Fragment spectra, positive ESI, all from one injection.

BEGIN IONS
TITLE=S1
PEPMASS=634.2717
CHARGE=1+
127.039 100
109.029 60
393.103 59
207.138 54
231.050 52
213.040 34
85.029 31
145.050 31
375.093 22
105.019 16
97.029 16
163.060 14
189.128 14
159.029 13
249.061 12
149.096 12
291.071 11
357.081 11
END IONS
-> Likely formula C28H40O15 ([M+NH4]+, ion C28H44NO15+). Estimated probability 0.99. It comes off at 678 s.
Peak formulas, by exact mass: 393.103 C15H21O12+ | 375.093 C15H19O11+ | 357.081 C15H17O10+ | 291.071 C11H15O9+ | 249.061 C9H13O8+ | 231.050 C9H11O7+ | 213.040 C9H9O6+ | 207.138 C13H19O2+ | 189.128 C13H17O+ | 163.060 C6H11O5+ | 159.029 C6H7O5+ | 149.096 C10H13O+ | 145.050 C6H9O4+ | 127.039 C6H7O3+ | 109.029 C6H5O2+ | 105.019 C3H5O4+ | 97.029 C5H5O2+ | 85.029 C4H5O2+

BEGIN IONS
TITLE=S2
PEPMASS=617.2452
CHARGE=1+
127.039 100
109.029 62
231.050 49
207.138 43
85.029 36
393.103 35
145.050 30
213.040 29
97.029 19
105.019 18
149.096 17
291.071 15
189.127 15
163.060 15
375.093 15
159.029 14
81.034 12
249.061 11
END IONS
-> Likely formula C28H40O15 ([M+H]+, ion C28H41O15+). Estimated probability 0.82. It comes off at 680 s.
Peak formulas, by exact mass: 393.103 C15H21O12+ | 375.093 C15H19O11+ | 291.071 C11H15O9+ | 249.061 C9H13O8+ | 231.050 C9H11O7+ | 213.040 C9H9O6+ | 207.138 C13H19O2+ | 189.127 C13H17O+ | 163.060 C6H11O5+ | 159.029 C6H7O5+ | 149.096 C10H13O+ | 145.050 C6H9O4+ | 127.039 C6H7O3+ | 109.029 C6H5O2+ | 105.019 C3H5O4+ | 97.029 C5H5O2+ | 85.029 C4H5O2+ | 81.034 C5H5O+

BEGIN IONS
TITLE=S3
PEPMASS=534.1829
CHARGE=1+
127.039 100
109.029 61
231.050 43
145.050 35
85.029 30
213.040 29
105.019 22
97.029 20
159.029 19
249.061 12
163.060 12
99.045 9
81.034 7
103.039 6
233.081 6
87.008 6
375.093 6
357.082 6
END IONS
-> Tentative composition C22H32NO14+. Estimated probability 0.58. It comes off at 678 s.
Peak formulas, by exact mass: 375.093 C15H19O11+ | 357.082 C15H17O10+ | 249.061 C9H13O8+ | 233.081 C13H13O4+ | 231.050 C9H11O7+ | 213.040 C9H9O6+ | 163.060 C6H11O5+ | 159.029 C6H7O5+ | 145.050 C6H9O4+ | 127.039 C6H7O3+ | 109.029 C6H5O2+ | 105.019 C3H5O4+ | 103.039 C4H7O3+ | 99.045 C5H7O2+ | 97.029 C5H5O2+ | 87.008 C3H3O3+ | 85.029 C4H5O2+ | 81.034 C5H5O+

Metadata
Organism: Piper auritum
Instrument: Q Exactive
Sample: material: stem
Project: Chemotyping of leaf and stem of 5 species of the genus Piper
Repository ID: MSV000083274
